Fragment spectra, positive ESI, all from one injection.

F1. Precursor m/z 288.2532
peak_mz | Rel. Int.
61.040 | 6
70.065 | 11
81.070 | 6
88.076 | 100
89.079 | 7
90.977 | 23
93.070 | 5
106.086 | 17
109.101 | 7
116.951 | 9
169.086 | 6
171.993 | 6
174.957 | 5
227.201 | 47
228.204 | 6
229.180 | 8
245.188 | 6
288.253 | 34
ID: Ion formula C16H34NO3+; adduct and structure open. Eluted at 267 s.
Peak assignments: 70.065 C4H8N+ | 81.070 C6H9+ | 88.076 C4H10NO+ | 93.070 C7H9+ | 106.086 C4H12NO2+ | 109.101 C8H13+ | 227.201 C14H27O2+ (C2H7NO lost) | 229.180 C13H25O3+ (C3H9N lost) | 288.253 C16H34NO3+ (precursor)

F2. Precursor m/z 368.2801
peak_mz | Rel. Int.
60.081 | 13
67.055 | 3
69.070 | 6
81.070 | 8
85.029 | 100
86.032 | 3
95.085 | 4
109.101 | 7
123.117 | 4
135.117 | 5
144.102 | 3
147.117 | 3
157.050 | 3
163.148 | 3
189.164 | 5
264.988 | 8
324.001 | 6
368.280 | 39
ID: Ion formula C21H38NO4+; adduct and structure open. Class: Fatty Acyls. Eluted at 272 s.
Peak assignments: 60.081 C3H10N+ | 69.070 C5H9+ | 81.070 C6H9+ | 85.029 C4H5O2+ | 95.085 C7H11+ | 109.101 C8H13+ | 123.117 C9H15+ | 135.117 C10H15+ | 189.164 C14H21+ | 368.280 C21H38NO4+ (precursor)

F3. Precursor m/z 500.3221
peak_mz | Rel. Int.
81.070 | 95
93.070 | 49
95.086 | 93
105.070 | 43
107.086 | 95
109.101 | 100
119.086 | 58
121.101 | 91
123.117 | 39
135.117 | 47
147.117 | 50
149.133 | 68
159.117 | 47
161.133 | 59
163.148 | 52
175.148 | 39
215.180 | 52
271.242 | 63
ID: C26H46NO8+; most likely C26H42O8 as [M+NH4]+. No structure assigned. Eluted at 271 s.
Peak assignments: 81.070 C6H9+ | 93.070 C7H9+ | 95.086 C7H11+ | 105.070 C8H9+ | 107.086 C8H11+ | 109.101 C8H13+ | 119.086 C9H11+ | 121.101 C9H13+ | 123.117 C9H15+ | 135.117 C10H15+ | 147.117 C11H15+ | 149.133 C11H17+ | 159.117 C12H15+ | 161.133 C12H17+ | 163.148 C12H19+ | 175.148 C13H19+ | 215.180 C16H23+ | 271.242 C20H31+

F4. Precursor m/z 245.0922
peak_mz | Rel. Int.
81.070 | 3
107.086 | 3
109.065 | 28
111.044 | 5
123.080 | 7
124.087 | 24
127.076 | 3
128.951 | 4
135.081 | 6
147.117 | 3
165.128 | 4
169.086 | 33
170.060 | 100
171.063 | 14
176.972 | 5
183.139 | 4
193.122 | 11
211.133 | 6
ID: C13H13N2O3+; most likely C13H12N2O3 as [M+H]+. No structure assigned. Eluted at 181 s.
Candidates for C13H12N2O3 [M+H]+, with the chance of each: Indolyl-3-acryloylglycine, O=C(O)CNC(=O)C=Cc1c[nH]c2ccccc12 (0.18) | 2-[3-(1H-indol-2-yl)prop-2-enoylamino]acetic acid, O=C(O)CNC(=O)C=Cc1cc2ccccc2[nH]1 (0.17) | none of these (0.65)
Peak assignments: 109.065 C7H9O+ | 111.044 C6H7O2+ | 135.081 C9H11O+ | 170.060 C11H8NO+ (C2H5NO2 lost)

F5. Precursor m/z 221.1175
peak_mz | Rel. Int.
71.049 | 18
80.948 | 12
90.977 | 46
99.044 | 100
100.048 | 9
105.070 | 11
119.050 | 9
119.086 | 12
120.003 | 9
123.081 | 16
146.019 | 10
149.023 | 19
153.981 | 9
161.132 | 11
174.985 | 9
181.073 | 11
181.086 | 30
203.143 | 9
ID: C13H17O3+; most likely C13H16O3 as [M+H]+. No structure assigned. Class: Phenol esters. Eluted at 242 s.
Candidates for C13H16O3 [M+H]+, with the chance of each: CCc1ccccc1OC(=O)CCC(C)=O (in silico) (0.16) | none of these (0.84)
Peak assignments: 71.049 C4H7O+ | 99.044 C5H7O2+ | 105.070 C8H9+ | 119.050 C8H7O+ | 119.086 C9H11+ | 123.081 C8H11O+ (C5H6O2 lost) | 149.023 C8H5O3+ (C5H12 lost) | 181.086 C10H13O3+ (C3H4 lost)

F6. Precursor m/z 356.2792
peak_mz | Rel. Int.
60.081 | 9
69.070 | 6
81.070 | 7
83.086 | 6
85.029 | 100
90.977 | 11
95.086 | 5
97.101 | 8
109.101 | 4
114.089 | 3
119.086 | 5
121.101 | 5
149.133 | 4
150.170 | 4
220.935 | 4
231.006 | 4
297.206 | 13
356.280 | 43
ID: acylcarnitine; CAR 13:1; C20H37NO4; [M+H]+. Eluted at 272 s.
Peak assignments: 60.081 C3H10N+ | 69.070 C5H9+ | 81.070 C6H9+ | 83.086 C6H11+ | 85.029 C4H5O2+ | 95.086 C7H11+ | 97.101 C7H13+ | 109.101 C8H13+ | 119.086 C9H11+ | 121.101 C9H13+ | 149.133 C11H17+ | 297.206 C17H29O4+ (C3H9N lost) | 356.280 C20H38NO4+ (precursor)

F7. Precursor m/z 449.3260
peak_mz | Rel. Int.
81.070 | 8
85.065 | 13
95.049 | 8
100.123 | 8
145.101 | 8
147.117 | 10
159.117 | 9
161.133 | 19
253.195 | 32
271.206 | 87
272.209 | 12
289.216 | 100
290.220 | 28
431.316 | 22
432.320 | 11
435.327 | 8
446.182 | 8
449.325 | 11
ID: Ion formula C27H45O5+; adduct and structure open. Class: Steroids and steroid derivatives. Eluted at 269 s.
Peak assignments: 81.070 C6H9+ | 85.065 C5H9O+ | 95.049 C6H7O+ | 145.101 C11H13+ | 147.117 C11H15+ | 159.117 C12H15+ | 161.133 C12H17+ | 271.206 C19H27O+ | 289.216 C19H29O2+ | 431.316 C27H43O4+ (H2O lost) | 449.325 C27H45O5+ (precursor)

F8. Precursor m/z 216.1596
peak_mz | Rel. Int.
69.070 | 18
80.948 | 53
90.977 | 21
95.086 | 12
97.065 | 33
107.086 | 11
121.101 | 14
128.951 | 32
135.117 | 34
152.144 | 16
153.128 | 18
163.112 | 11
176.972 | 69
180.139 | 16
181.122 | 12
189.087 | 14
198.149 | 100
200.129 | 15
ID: Ion formula C11H22NO3+; adduct and structure open. Eluted at 193 s.
Peak assignments: 69.070 C5H9+ | 95.086 C7H11+ | 97.065 C6H9O+ | 107.086 C8H11+ | 121.101 C9H13+ (C2H9NO3 lost) | 135.117 C10H15+ (CH7NO3 lost) | 152.144 C10H18N+ (CH2O2 + H2O lost) | 153.128 C10H17O+ (CH5NO2 lost) | 163.112 C11H15O+ (2 H2O + NH3 lost) | 180.139 C11H18NO+ (2 H2O lost) | 181.122 C11H17O2+ (H2O + NH3 lost) | 198.149 C11H20NO2+ (H2O lost) | 200.129 C10H18NO3+ (CH4 lost)

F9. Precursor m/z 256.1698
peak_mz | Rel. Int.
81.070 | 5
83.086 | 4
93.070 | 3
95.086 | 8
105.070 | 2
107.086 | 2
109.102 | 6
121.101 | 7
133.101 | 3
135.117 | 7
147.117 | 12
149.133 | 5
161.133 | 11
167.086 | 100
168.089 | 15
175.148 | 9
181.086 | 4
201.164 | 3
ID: Ion formula C17H22NO+; adduct and structure open. Class: Benzene and substituted derivatives. Eluted at 234 s.
Peak assignments: 81.070 C6H9+ | 95.086 C7H11+ | 109.102 C8H13+ | 121.101 C9H13+ | 135.117 C10H15+ | 147.117 C11H15+ | 149.133 C11H17+ | 161.133 C12H17+ (C5H5NO lost) | 167.086 C13H11+ (C4H11NO lost) | 175.148 C13H19+ (C4H3NO lost)

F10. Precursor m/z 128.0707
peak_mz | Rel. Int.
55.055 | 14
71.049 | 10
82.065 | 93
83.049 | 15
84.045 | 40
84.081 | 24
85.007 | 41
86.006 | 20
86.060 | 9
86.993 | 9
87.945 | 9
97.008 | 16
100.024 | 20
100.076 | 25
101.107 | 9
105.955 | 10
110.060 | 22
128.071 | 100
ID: Ion formula C6H10NO2+; adduct and structure open. Eluted at 246 s.
Peak assignments: 55.055 C4H7+ (C2H3NO2 lost) | 71.049 C4H7O+ (C2H3NO lost) | 82.065 C5H8N+ (CH2O2 lost) | 83.049 C5H7O+ (CH3NO lost) | 84.045 C4H6NO+ (C2H4O lost) | 84.081 C5H10N+ (CO2 lost) | 86.060 C4H8NO+ (C2H2O lost) | 100.076 C5H10NO+ (CO lost) | 110.060 C6H8NO+ (H2O lost) | 128.071 C6H10NO2+ (precursor)

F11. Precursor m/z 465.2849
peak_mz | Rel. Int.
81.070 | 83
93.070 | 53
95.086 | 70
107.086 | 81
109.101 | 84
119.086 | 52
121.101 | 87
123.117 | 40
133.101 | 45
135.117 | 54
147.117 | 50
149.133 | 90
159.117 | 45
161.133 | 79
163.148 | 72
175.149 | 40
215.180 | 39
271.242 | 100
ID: Ion formula C26H41O7+; adduct and structure open. Eluted at 272 s.
Peak assignments: 81.070 C6H9+ | 93.070 C7H9+ | 95.086 C7H11+ | 107.086 C8H11+ | 109.101 C8H13+ | 119.086 C9H11+ | 121.101 C9H13+ | 123.117 C9H15+ | 133.101 C10H13+ | 135.117 C10H15+ | 147.117 C11H15+ | 149.133 C11H17+ | 159.117 C12H15+ | 161.133 C12H17+ | 163.148 C12H19+ | 175.149 C13H19+ | 215.180 C16H23+ | 271.242 C20H31+

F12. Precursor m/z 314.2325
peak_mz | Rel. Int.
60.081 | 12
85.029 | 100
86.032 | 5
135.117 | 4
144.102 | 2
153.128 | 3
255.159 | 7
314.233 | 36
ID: [M]+ of CAR 10:1, C17H32NO4; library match, given at the level the spectrum supports. Class: acylcarnitine. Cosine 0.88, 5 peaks. Eluted at 229 s.
Peak assignments: 60.081 C3H10N+ | 85.029 C4H5O2+ | 135.117 C10H15+ | 153.128 C10H17O+ | 255.159 C14H23O4+ (C3H9N lost) | 314.233 C17H32NO4+ (precursor)

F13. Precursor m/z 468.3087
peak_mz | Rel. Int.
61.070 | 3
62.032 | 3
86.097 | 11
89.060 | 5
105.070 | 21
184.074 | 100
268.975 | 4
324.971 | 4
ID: Ion formula C22H47NO7P+; adduct and structure open. Class: Glycerophospholipids. Eluted at 280 s.
Peak assignments: 86.097 C5H12N+ | 89.060 C4H9O2+ | 105.070 C8H9+ | 184.074 C5H15NO4P+

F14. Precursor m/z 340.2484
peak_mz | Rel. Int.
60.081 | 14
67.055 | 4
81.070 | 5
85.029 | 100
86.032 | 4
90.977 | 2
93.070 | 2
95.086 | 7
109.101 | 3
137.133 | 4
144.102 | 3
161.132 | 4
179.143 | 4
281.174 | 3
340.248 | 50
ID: [M+H]+ of CAR 12:2, C19H33NO4 (rule-based lipid annotation). The chain is known only by its carbons and double bonds. Eluted at 248 s.
Peak assignments: 60.081 C3H10N+ | 81.070 C6H9+ | 85.029 C4H5O2+ | 95.086 C7H11+ | 137.133 C10H17+ | 340.248 C19H34NO4+ (precursor)

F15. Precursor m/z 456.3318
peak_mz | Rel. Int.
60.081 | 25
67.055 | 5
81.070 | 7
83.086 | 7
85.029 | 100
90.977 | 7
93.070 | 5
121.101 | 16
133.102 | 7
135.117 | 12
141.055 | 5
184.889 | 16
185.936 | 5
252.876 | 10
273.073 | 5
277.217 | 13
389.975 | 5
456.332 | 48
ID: Level 3: CAR 18:2;O2 | C25H45NO6 | [M+H]+. Eluted at 265 s.
Peak assignments: 60.081 C3H10N+ | 67.055 C5H7+ | 81.070 C6H9+ | 83.086 C6H11+ | 85.029 C4H5O2+ | 93.070 C7H9+ | 121.101 C9H13+ | 133.102 C10H13+ | 135.117 C10H15+ | 141.055 C7H9O3+ | 277.217 C18H29O2+ | 456.332 C25H46NO6+ (precursor)

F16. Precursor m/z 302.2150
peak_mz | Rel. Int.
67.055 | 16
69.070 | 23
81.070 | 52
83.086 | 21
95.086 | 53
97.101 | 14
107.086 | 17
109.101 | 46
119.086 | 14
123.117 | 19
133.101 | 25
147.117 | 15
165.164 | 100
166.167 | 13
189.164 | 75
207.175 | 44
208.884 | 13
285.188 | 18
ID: Ion formula probably C16H32NO2S+. Eluted at 265 s.
Peak assignments: 67.055 C5H7+ | 69.070 C5H9+ | 81.070 C6H9+ | 83.086 C6H11+ | 95.086 C7H11+ | 97.101 C7H13+ | 107.086 C8H11+ | 109.101 C8H13+ | 119.086 C9H11+ | 123.117 C9H15+ | 133.101 C10H13+ | 147.117 C11H15+ | 165.164 C12H21+ | 189.164 C14H21+ | 207.175 C14H23O+ (C2H9NOS lost) | 285.188 C16H29O2S+ (NH3 lost)

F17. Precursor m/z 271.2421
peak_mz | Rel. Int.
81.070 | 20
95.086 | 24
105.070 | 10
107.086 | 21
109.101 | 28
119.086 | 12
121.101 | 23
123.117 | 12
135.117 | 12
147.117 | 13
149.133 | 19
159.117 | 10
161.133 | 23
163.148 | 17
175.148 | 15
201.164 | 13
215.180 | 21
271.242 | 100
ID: Ion formula C20H31+; adduct and structure open. Eluted at 271 s.
Peak assignments: 81.070 C6H9+ | 95.086 C7H11+ | 105.070 C8H9+ | 107.086 C8H11+ | 109.101 C8H13+ | 119.086 C9H11+ | 121.101 C9H13+ | 123.117 C9H15+ | 135.117 C10H15+ | 147.117 C11H15+ | 149.133 C11H17+ | 159.117 C12H15+ | 161.133 C12H17+ | 163.148 C12H19+ | 175.148 C13H19+ (C7H12 lost) | 201.164 C15H21+ (C5H10 lost) | 215.180 C16H23+ (C4H8 lost) | 271.242 C20H31+ (precursor)

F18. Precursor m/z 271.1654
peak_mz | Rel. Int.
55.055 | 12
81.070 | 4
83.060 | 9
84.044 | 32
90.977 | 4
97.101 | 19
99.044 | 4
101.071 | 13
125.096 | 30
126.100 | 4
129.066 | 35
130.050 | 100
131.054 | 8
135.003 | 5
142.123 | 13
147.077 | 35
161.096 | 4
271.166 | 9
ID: C13H23N2O4+; most likely C13H22N2O4 as [M+H]+. No structure assigned. Eluted at 181 s.
Peak assignments: 55.055 C4H7+ | 81.070 C6H9+ | 83.060 C4H7N2+ | 84.044 C4H6NO+ | 97.101 C7H13+ | 99.044 C5H7O2+ | 101.071 C4H9N2O+ | 125.096 C8H13O+ | 129.066 C5H9N2O2+ | 130.050 C5H8NO3+ | 142.123 C8H16NO+ | 147.077 C5H11N2O3+ | 161.096 C11H13O+ | 271.166 C13H23N2O4+ (precursor)

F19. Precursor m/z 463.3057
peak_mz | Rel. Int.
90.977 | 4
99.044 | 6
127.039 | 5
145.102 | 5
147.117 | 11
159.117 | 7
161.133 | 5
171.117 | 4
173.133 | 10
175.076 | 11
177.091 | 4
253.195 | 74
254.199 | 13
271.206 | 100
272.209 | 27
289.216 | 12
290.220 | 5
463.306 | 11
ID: C27H43O6+; most likely C27H42O6 as [M+H]+. No structure assigned. Class: Steroids and steroid derivatives. Eluted at 264 s.
Peak assignments: 99.044 C5H7O2+ | 127.039 C6H7O3+ | 145.102 C11H13+ | 147.117 C11H15+ | 159.117 C12H15+ | 161.133 C12H17+ | 171.117 C13H15+ | 173.133 C13H17+ | 175.076 C11H11O2+ | 253.195 C19H25+ | 271.206 C19H27O+ | 289.216 C19H29O2+ | 463.306 C27H43O6+ (precursor)

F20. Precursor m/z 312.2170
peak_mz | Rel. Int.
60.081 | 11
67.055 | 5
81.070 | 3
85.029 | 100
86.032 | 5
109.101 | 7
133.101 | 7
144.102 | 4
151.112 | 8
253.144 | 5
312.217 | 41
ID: Lipid: CAR 10:2 (C17H29NO4, [M+H]+). Double-bond position and branching are not determined. Eluted at 213 s.
Peak assignments: 60.081 C3H10N+ | 67.055 C5H7+ | 85.029 C4H5O2+ | 109.101 C8H13+ | 133.101 C10H13+ | 151.112 C10H15O+ | 253.144 C14H21O4+ (C3H9N lost) | 312.217 C17H30NO4+ (precursor)

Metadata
Species: Homo sapiens
MS platform: Q Exactive
Study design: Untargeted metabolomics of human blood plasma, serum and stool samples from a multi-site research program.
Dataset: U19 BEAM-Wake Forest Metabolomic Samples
Keywords: Serum, Plasma, Fecal
Repository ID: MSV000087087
